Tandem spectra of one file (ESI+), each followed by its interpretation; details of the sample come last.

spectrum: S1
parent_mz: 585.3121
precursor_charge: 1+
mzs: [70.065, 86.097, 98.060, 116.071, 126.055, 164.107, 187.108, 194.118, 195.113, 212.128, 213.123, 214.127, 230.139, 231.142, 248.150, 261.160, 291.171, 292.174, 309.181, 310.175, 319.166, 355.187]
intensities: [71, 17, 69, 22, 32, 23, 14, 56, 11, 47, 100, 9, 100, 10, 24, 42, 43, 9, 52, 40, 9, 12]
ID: Likely formula C27H44N4O10 ([M+H]+, ion C27H45N4O10+). Class: Carboxylic acids and derivatives. (p = 0.93). Elutes at 1.9 min.
Chance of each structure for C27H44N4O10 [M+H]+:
CC(C)CC(NCC(=O)C(O)C(O)C(O)CO)C(=O)N1CCCC1C(=O)N1CCCC1C(=O)N1CCCC1C(=O)O (in silico) (0.12)
CCC(C)C(NCC(=O)C(O)C(O)C(O)CO)C(=O)N1CCCC1C(=O)N1CCCC1C(=O)N1CCCC1C(=O)O (in silico) (0.05)
other (0.83)
Peak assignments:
70.065 = C4H8N+
86.097 = C5H12N+
98.060 = C5H8NO+
116.071 = C5H10NO2+
126.055 = C6H8NO2+
164.107 = C10H14NO+
187.108 = C8H15N2O3+
194.118 = C11H16NO2+
195.113 = C10H15N2O2+
212.128 = C11H18NO3+
213.123 = C10H17N2O3+
230.139 = C11H20NO4+
248.150 = C11H22NO5+
261.160 = C15H21N2O2+
291.171 = C16H23N2O3+
309.181 = C16H25N2O4+
319.166 = C17H23N2O4+
355.187 = C17H27N2O6+

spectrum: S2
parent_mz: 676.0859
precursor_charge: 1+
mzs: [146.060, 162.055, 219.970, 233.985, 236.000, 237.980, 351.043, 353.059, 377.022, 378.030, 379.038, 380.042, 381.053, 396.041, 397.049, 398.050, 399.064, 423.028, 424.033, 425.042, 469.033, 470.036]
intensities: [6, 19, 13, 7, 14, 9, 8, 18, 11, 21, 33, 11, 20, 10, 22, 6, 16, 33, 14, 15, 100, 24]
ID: Unknown. Elutes at 1.9 min.

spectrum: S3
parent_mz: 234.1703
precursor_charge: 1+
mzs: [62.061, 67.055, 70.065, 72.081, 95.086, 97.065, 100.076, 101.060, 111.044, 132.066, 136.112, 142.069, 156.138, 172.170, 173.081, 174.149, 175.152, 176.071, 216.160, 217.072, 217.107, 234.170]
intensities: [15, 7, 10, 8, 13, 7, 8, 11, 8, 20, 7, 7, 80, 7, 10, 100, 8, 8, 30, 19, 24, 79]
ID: The ion is C11H24NO4+. (p = 0.99). Elutes at 1.9 min.
Peak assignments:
62.061 = C2H8NO+
67.055 = C5H7+
70.065 = C4H8N+
72.081 = C4H10N+
95.086 = C7H11+
97.065 = C6H9O+
100.076 = C5H10NO+
101.060 = C5H9O2+
111.044 = C6H7O2+
132.066 = C5H10NO3+
136.112 = C9H14N+ loss of C2H10O4
156.138 = C9H18NO+ loss of C2H6O3
172.170 = C10H22NO+ loss of CH2O3
174.149 = C9H20NO2+ loss of C2H4O2
216.160 = C11H22NO3+ loss of H2O
234.170 = C11H24NO4+ precursor

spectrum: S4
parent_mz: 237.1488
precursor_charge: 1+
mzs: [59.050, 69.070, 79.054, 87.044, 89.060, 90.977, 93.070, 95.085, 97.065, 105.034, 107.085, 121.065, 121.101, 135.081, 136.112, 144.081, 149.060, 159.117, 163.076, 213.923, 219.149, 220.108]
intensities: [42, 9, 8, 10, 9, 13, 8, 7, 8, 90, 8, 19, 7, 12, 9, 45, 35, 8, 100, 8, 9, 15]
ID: Likely formula C14H20O3 ([M+H]+, ion C14H21O3+). (p = 0.95). Elutes at 2.0 min.
Peak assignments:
59.050 = C3H7O+
69.070 = C5H9+
79.054 = C6H7+
87.044 = C4H7O2+
93.070 = C7H9+
95.085 = C7H11+
97.065 = C6H9O+
105.034 = C7H5O+
107.085 = C8H11+
121.065 = C8H9O+
135.081 = C9H11O+
149.060 = C9H9O2+ loss of C5H12O
159.117 = C12H15+ loss of C2H6O3
163.076 = C10H11O2+ loss of C4H10O

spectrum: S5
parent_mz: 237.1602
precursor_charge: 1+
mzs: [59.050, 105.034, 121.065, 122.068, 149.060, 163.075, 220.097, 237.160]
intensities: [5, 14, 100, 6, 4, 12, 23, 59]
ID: The ion is C13H21N2O2+. (p = 0.93). Elutes at 2.0 min.
Peak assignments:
59.050 = C3H7O+
105.034 = C7H5O+
121.065 = C8H9O+
149.060 = C9H9O2+ loss of C4H12N2
163.075 = C10H11O2+ loss of C3H10N2
237.160 = C13H21N2O2+ precursor

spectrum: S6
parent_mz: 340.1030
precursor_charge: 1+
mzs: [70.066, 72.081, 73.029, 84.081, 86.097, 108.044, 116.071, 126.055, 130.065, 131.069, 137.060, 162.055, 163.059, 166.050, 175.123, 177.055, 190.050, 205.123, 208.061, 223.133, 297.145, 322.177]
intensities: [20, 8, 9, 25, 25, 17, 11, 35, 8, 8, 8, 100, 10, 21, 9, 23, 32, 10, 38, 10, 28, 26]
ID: Likely formula C15H17NO8 ([M+H]+, ion C15H18NO8+). (p = 0.92). Elutes at 2.1 min.
Peak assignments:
70.066 = C4H8N+
72.081 = C4H10N+
73.029 = C3H5O2+
84.081 = C5H10N+
86.097 = C5H12N+
108.044 = C6H6NO+
116.071 = C5H10NO2+
126.055 = C6H8NO2+
130.065 = C9H8N+
137.060 = C8H9O2+
162.055 = C9H8NO2+
166.050 = C8H8NO3+
177.055 = C10H9O3+
190.050 = C10H8NO3+
205.123 = C13H17O2+
208.061 = C10H10NO4+

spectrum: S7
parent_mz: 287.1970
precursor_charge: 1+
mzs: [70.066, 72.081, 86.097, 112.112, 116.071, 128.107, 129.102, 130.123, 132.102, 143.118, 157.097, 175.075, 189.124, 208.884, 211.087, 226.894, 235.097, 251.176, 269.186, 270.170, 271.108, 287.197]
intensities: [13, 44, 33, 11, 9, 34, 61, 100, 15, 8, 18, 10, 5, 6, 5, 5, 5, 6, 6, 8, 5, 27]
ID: Ion formula probably C14H27N2O4+. Class: Carboxylic acids and derivatives. (p = 0.69). Elutes at 2.1 min.
Peak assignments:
70.066 = C4H8N+
72.081 = C4H10N+
86.097 = C5H12N+
112.112 = C7H14N+
116.071 = C5H10NO2+
128.107 = C7H14NO+
129.102 = C6H13N2O+
130.123 = C7H16NO+
132.102 = C6H14NO2+
143.118 = C7H15N2O+
157.097 = C7H13N2O2+
189.124 = C8H17N2O3+ loss of C6H10O
251.176 = C14H23N2O2+ loss of 2 H2O
269.186 = C14H25N2O3+ loss of H2O
270.170 = C14H24NO4+ loss of NH3
287.197 = C14H27N2O4+ precursor

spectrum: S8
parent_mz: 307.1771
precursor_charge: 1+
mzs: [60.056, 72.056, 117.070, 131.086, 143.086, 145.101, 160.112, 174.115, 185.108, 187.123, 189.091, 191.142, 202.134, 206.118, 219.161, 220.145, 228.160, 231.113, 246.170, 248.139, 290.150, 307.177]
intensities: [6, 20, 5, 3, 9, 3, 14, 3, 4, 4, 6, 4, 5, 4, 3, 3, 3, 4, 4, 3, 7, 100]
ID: Ion formula probably C15H23N4O3+. (p = 0.78). Elutes at 2.1 min.
Peak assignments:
117.070 = C9H9+
131.086 = C10H11+
143.086 = C11H11+
145.101 = C11H13+
160.112 = C11H14N+
174.115 = C11H14N2+•
185.108 = C12H13N2+
187.123 = C12H15N2+
189.091 = C12H13O2+
191.142 = C11H17N3+•
202.134 = C12H16N3+
206.118 = C12H16NO2+
219.161 = C12H19N4+ loss of C3H4O3
220.145 = C12H18N3O+ loss of C3H5NO2
231.113 = C13H15N2O2+ loss of C2H8N2O
248.139 = C13H18N3O2+ loss of C2H5NO
290.150 = C15H20N3O3+ loss of NH3
307.177 = C15H23N4O3+ precursor

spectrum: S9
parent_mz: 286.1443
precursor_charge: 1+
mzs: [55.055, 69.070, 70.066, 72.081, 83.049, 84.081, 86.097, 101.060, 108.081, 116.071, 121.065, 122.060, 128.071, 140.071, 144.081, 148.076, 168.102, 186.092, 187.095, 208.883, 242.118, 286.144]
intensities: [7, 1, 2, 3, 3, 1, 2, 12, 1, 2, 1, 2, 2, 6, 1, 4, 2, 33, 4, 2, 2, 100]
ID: The ion is C17H20NO3+. (p = 1.00). Elutes at 2.1 min.
Peak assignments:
55.055 = C4H7+
70.066 = C4H8N+
72.081 = C4H10N+
83.049 = C5H7O+
86.097 = C5H12N+
101.060 = C5H9O2+
108.081 = C7H10N+
116.071 = C5H10NO2+
122.060 = C7H8NO+
128.071 = C6H10NO2+
140.071 = C7H10NO2+
148.076 = C9H10NO+
168.102 = C9H14NO2+
186.092 = C12H12NO+
242.118 = C15H16NO2+ loss of C2H4O
286.144 = C17H20NO3+ precursor

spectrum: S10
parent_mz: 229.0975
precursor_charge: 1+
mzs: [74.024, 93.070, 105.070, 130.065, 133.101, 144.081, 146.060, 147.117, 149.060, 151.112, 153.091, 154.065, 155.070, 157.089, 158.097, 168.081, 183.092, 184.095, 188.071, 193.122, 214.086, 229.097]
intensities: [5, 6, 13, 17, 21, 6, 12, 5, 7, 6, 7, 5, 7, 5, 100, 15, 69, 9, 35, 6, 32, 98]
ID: The ion is C13H13N2O2+. (p = 1.00). Elutes at 2.2 min.
Peak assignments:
74.024 = C2H4NO2+
93.070 = C7H9+
105.070 = C8H9+
130.065 = C9H8N+ loss of C4H5NO2
133.101 = C10H13+ loss of C3N2O2
144.081 = C10H10N+ loss of C3H3NO2
146.060 = C9H8NO+ loss of C4H5NO
149.060 = C9H9O2+ loss of C4H4N2
154.065 = C11H8N+ loss of C2H5NO2
158.097 = C11H12N+ loss of C2HNO2
168.081 = C12H10N+ loss of CH3NO2
183.092 = C12H11N2+ loss of CH2O2
188.071 = C11H10NO2+ loss of C2H3N
229.097 = C13H13N2O2+ precursor

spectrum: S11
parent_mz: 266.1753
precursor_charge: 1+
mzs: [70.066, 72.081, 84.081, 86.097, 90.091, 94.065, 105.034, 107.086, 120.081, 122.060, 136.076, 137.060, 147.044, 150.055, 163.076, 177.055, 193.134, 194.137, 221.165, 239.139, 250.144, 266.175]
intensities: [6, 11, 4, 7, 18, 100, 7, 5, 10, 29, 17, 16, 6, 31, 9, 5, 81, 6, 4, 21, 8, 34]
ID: The ion is C15H24NO3+. (p = 0.99). Elutes at 2.2 min.
Peak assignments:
70.066 = C4H8N+
72.081 = C4H10N+
84.081 = C5H10N+
86.097 = C5H12N+
90.091 = C4H12NO+
94.065 = C6H8N+
105.034 = C7H5O+
107.086 = C8H11+
120.081 = C8H10N+
122.060 = C7H8NO+
136.076 = C8H10NO+
137.060 = C8H9O2+
150.055 = C8H8NO2+
163.076 = C10H11O2+
250.144 = C14H20NO3+ loss of CH4
266.175 = C15H24NO3+ precursor

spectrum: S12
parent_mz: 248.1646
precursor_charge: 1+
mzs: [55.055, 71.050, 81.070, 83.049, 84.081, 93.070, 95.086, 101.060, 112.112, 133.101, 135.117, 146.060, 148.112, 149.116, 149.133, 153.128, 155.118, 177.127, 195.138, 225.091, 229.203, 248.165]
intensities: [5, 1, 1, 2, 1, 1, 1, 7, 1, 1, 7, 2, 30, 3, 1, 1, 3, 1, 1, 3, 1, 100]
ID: The ion is C15H22NO2+. (p = 0.99). Elutes at 2.3 min.
Peak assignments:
55.055 = C4H7+
81.070 = C6H9+
83.049 = C5H7O+
101.060 = C5H9O2+
133.101 = C10H13+
135.117 = C10H15+
146.060 = C9H8NO+
148.112 = C10H14N+
153.128 = C10H17O+ loss of C5H5NO
195.138 = C12H19O2+ loss of C3H3N
248.165 = C15H22NO2+ precursor

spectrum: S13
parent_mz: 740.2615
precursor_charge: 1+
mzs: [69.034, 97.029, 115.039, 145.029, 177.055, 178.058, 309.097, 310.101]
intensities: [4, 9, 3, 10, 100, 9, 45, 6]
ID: Likely formula C30H42O20 ([M+NH4]+, ion C30H46NO20+). Class: Cinnamic acids and derivatives. (p = 1.00). Elutes at 2.3 min.
Chance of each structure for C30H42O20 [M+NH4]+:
COc1cc(C=CC(=O)OCC2OC(OC3C(O)COC(OC4COC(OC5COC(O)C(O)C5O)C(O)C4O)C3O)C(O)C2O)ccc1O (0.09)
COc1cc(C=CC(=O)OCC2OC(OC3C(O)COC(OC4COC(O)C(O)C4O)C3O)C(OC3OCC(O)C(O)C3O)C2O)ccc1O (0.07)
COc1cc(C=CC(=O)OCC2OC(OC3C(OC4OCC(O)C(O)C4O)COC(OC(CO)C(O)C(O)C=O)C3O)C(O)C2O)ccc1O (0.04)
other (0.80)
Peak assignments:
69.034 = C4H5O+
97.029 = C5H5O2+
145.029 = C9H5O2+
177.055 = C10H9O3+
309.097 = C15H17O7+

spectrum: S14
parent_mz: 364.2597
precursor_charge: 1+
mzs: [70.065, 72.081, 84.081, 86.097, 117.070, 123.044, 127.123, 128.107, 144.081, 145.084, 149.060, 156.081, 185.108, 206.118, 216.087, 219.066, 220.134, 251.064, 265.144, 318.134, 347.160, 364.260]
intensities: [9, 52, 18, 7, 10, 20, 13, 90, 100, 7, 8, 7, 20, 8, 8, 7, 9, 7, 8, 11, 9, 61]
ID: The ion is C20H34N3O3+. (p = 0.92). Elutes at 2.4 min.
Peak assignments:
70.065 = C4H8N+
72.081 = C4H10N+
84.081 = C5H10N+
86.097 = C5H12N+
117.070 = C9H9+
123.044 = C7H7O2+
127.123 = C7H15N2+
128.107 = C7H14NO+
144.081 = C10H10N+
149.060 = C9H9O2+
156.081 = C11H10N+
185.108 = C12H13N2+
206.118 = C12H16NO2+
220.134 = C13H18NO2+
364.260 = C20H34N3O3+ precursor

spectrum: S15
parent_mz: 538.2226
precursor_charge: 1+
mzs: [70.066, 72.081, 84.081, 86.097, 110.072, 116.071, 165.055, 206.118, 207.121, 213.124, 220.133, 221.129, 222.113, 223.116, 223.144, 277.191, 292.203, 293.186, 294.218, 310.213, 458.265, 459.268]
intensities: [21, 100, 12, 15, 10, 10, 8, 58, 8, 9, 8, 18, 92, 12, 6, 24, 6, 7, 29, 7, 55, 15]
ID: Likely formula C25H35N3O8S ([M+H]+, ion C25H36N3O8S+). (p = 0.92). Elutes at 2.4 min.
Peak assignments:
70.066 = C4H8N+
72.081 = C4H10N+
84.081 = C5H10N+
86.097 = C5H12N+
110.072 = C5H8N3+
116.071 = C5H10NO2+
165.055 = C9H9O3+
206.118 = C12H16NO2+
213.124 = C10H17N2O3+
220.133 = C13H18NO2+
221.129 = C12H17N2O2+
222.113 = C12H16NO3+
223.144 = C12H19N2O2+
277.191 = C16H25N2O2+
292.203 = C16H26N3O2+
293.186 = C16H25N2O3+
294.218 = C16H28N3O2+
310.213 = C16H28N3O3+
458.265 = C25H36N3O5+ loss of SO3

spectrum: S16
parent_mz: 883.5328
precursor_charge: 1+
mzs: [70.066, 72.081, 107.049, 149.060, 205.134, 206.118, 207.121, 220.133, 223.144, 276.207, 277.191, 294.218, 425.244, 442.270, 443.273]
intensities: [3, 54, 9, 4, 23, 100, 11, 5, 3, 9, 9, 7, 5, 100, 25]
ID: The ion is C50H71N6O8+. (p = 0.91). Elutes at 2.5 min.
Peak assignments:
72.081 = C4H10N+
107.049 = C7H7O+
149.060 = C9H9O2+
205.134 = C12H17N2O+
206.118 = C12H16NO2+
220.133 = C13H18NO2+
276.207 = C16H26N3O+
277.191 = C16H25N2O2+
294.218 = C16H28N3O2+
425.244 = C25H33N2O4+
442.270 = C25H36N3O4+

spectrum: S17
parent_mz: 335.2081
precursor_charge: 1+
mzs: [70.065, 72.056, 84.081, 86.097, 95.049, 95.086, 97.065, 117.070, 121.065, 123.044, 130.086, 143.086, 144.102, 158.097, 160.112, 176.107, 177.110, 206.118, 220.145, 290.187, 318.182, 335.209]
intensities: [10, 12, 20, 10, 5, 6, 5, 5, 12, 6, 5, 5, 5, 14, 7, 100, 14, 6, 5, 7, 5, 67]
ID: Ion formula probably C17H27N4O3+. (p = 0.72). Elutes at 2.6 min.
Peak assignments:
70.065 = C4H8N+
84.081 = C5H10N+
86.097 = C5H12N+
95.049 = C6H7O+
95.086 = C7H11+
97.065 = C6H9O+
117.070 = C9H9+
121.065 = C8H9O+
123.044 = C7H7O2+
130.086 = C6H12NO2+
143.086 = C11H11+
144.102 = C7H14NO2+
158.097 = C11H12N+
160.112 = C11H14N+
176.107 = C11H14NO+
206.118 = C12H16NO2+
220.145 = C12H18N3O+
290.187 = C16H24N3O2+ loss of CH3NO
318.182 = C17H24N3O3+ loss of NH3
335.209 = C17H27N4O3+ precursor

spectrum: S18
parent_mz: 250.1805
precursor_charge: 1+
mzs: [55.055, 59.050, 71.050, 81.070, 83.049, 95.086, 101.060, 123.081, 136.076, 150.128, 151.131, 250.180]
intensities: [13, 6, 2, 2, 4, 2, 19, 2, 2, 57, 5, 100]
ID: The ion is C15H24NO2+. (p = 1.00). Elutes at 2.6 min.
Peak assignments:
55.055 = C4H7+
59.050 = C3H7O+
71.050 = C4H7O+
83.049 = C5H7O+
101.060 = C5H9O2+
136.076 = C8H10NO+
150.128 = C10H16N+
250.180 = C15H24NO2+ precursor

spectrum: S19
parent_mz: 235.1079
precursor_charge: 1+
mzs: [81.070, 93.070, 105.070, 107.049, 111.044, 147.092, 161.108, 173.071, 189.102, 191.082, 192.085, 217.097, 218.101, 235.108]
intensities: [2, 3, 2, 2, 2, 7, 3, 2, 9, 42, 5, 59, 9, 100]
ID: The ion is C12H15N2O3+. (p = 1.00). Elutes at 2.6 min.
Peak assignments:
93.070 = C7H9+
147.092 = C9H11N2+ loss of C3H4O3
161.108 = C10H13N2+ loss of C2H2O3
189.102 = C11H13N2O+ loss of CH2O2
191.082 = C10H11N2O2+ loss of C2H4O
217.097 = C12H13N2O2+ loss of H2O
235.108 = C12H15N2O3+ precursor

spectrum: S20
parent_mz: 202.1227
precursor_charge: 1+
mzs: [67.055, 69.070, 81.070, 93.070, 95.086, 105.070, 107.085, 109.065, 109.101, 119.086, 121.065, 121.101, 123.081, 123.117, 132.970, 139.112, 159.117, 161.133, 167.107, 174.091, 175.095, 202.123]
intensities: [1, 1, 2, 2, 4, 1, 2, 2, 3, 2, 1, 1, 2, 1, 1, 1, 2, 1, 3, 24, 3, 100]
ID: The ion is C13H16NO+. (p = 0.95). Elutes at 2.7 min.
Peak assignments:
67.055 = C5H7+
69.070 = C5H9+
81.070 = C6H9+
93.070 = C7H9+
95.086 = C7H11+
105.070 = C8H9+ loss of C5H7NO
107.085 = C8H11+ loss of C5H5NO
109.065 = C7H9O+ loss of C6H7N
109.101 = C8H13+ loss of C5H3NO
119.086 = C9H11+ loss of C4H5NO
121.065 = C8H9O+ loss of C5H7N
123.081 = C8H11O+ loss of C5H5N
159.117 = C12H15+ loss of HNCO
174.091 = C11H12NO+ loss of C2H4
202.123 = C13H16NO+ precursor

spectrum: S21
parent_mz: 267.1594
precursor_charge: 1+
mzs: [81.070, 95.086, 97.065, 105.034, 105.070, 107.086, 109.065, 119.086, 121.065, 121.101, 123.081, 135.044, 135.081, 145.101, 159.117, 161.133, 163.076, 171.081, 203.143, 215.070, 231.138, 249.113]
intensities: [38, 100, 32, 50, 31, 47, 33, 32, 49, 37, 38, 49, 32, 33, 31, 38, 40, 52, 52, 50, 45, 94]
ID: Likely formula C15H22O4 ([M+H]+, ion C15H23O4+). (p = 0.92). Elutes at 2.7 min.
Peak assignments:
81.070 = C6H9+
95.086 = C7H11+
97.065 = C6H9O+
105.034 = C7H5O+
105.070 = C8H9+
107.086 = C8H11+
109.065 = C7H9O+
119.086 = C9H11+
121.065 = C8H9O+
123.081 = C8H11O+
135.044 = C8H7O2+
135.081 = C9H11O+
145.101 = C11H13+
159.117 = C12H15+
161.133 = C12H17+
163.076 = C10H11O2+
171.081 = C12H11O+ loss of C3H12O3
203.143 = C14H19O+ loss of CH2O2 + H2O
231.138 = C15H19O2+ loss of 2 H2O

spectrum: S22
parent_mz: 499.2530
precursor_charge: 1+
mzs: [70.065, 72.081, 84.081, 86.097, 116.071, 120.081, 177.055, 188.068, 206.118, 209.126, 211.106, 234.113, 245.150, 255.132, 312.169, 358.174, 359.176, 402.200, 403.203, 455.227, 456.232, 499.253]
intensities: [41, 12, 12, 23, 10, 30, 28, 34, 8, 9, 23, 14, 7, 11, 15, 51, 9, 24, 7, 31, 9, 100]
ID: Likely formula C24H36N4O6 ([M+Na]+, ion C24H36N4NaO6+). (p = 0.91). Elutes at 2.7 min.
Chance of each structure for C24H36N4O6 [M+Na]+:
CCC(C)C(N)C(=O)NC(C(=O)NC(Cc1ccccc1)C(=O)N1CCCC1C(=O)O)C(C)O (in silico) (0.10)
CCC(C)C(NC(=O)C(N)C(C)O)C(=O)NC(Cc1ccccc1)C(=O)N1CCCC1C(=O)O (in silico) (0.04)
other (0.86)
Peak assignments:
70.065 = C4H8N+
72.081 = C4H10N+
84.081 = C5H10N+
86.097 = C5H12N+
116.071 = C5H10NO2+
120.081 = C8H10N+
177.055 = C10H9O3+
188.068 = C9H11NNaO2+
206.118 = C12H16NO2+
209.126 = C9H18N2NaO2+
211.106 = C8H16N2NaO3+
234.113 = C13H16NO3+
245.150 = C11H21N2O4+
255.132 = C10H20N2NaO4+
312.169 = C16H23N3NaO2+
358.174 = C17H25N3NaO4+
402.200 = C19H29N3NaO5+ loss of C5H7NO
455.227 = C22H32N4NaO5+ loss of C2H4O
499.253 = C24H36N4NaO6+ precursor

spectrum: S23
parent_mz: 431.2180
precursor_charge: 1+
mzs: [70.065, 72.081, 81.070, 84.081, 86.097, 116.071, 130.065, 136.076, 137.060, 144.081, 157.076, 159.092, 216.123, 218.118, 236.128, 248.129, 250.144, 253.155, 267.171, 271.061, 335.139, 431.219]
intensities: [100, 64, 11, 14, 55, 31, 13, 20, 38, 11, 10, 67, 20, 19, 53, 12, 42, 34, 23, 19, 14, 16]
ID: Likely formula C23H30N2O6 ([M+H]+, ion C23H31N2O6+). Class: Phenols. (p = 0.92). Elutes at 2.7 min.
Chance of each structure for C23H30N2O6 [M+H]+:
COc1cc(CCC(=O)NCCCCNC(=O)CCc2ccc(O)c(O)c2)ccc1O (in silico) (0.15)
COc1ccc(CCC(=O)NCCCCNC(=O)CCc2ccc(O)c(O)c2)cc1O (in silico) (0.03)
other (0.82)
Peak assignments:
70.065 = C4H8N+
72.081 = C4H10N+
81.070 = C6H9+
84.081 = C5H10N+
86.097 = C5H12N+
116.071 = C5H10NO2+
130.065 = C9H8N+
136.076 = C8H10NO+
137.060 = C8H9O2+
144.081 = C10H10N+
157.076 = C10H9N2+
159.092 = C10H11N2+
216.123 = C10H18NO4+
218.118 = C13H16NO2+
236.128 = C13H18NO3+
248.129 = C14H18NO3+
250.144 = C14H20NO3+
253.155 = C13H21N2O3+
267.171 = C14H23N2O3+
271.061 = C15H11O5+
335.139 = C20H19N2O3+ loss of C3H12O3
431.219 = C23H31N2O6+ precursor

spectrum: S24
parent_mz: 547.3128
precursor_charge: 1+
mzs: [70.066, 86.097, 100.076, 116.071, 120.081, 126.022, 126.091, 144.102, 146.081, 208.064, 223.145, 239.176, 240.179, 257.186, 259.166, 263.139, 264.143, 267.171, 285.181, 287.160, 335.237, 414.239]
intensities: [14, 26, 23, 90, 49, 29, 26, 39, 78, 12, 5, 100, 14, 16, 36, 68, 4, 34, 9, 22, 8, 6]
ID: Likely formula C28H42N4O7 ([M+H]+, ion C28H43N4O7+). (p = 0.93). Elutes at 2.7 min.
Peak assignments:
70.066 = C4H8N+
86.097 = C5H12N+
100.076 = C5H10NO+
116.071 = C5H10NO2+
120.081 = C8H10N+
126.091 = C7H12NO+
144.102 = C7H14NO2+
146.081 = C6H12NO3+
208.064 = C13H8N2O+•
223.145 = C12H19N2O2+
239.176 = C13H23N2O2+
257.186 = C13H25N2O3+
259.166 = C12H23N2O4+
263.139 = C14H19N2O3+
267.171 = C14H23N2O3+
285.181 = C14H25N2O4+
287.160 = C13H23N2O5+
335.237 = C24H31O+
414.239 = C23H32N3O4+

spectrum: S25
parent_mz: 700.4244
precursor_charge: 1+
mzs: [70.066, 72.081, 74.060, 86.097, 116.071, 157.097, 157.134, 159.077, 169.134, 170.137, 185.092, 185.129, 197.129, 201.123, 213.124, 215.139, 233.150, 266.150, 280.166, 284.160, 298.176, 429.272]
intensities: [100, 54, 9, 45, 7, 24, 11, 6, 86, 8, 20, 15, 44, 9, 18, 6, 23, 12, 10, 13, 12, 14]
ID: Likely formula C32H57N7O10 ([M+H]+, ion C32H58N7O10+). (p = 0.98). Elutes at 2.8 min.
Peak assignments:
70.066 = C4H8N+
72.081 = C4H10N+
74.060 = C3H8NO+
86.097 = C5H12N+
116.071 = C5H10NO2+
157.097 = C7H13N2O2+
157.134 = C8H17N2O+
159.077 = C6H11N2O3+
169.134 = C9H17N2O+
185.092 = C8H13N2O3+
185.129 = C9H17N2O2+
197.129 = C10H17N2O2+
201.123 = C9H17N2O3+
213.124 = C10H17N2O3+
215.139 = C10H19N2O3+
233.150 = C10H21N2O4+
266.150 = C13H20N3O3+
280.166 = C14H22N3O3+
284.160 = C13H22N3O4+
298.176 = C14H24N3O4+
429.272 = C20H37N4O6+

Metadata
Species: Mus musculus
Acquired on: Q Exactive
This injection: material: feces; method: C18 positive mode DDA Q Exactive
Data set: Maternal Infant Mouse Antibiotics
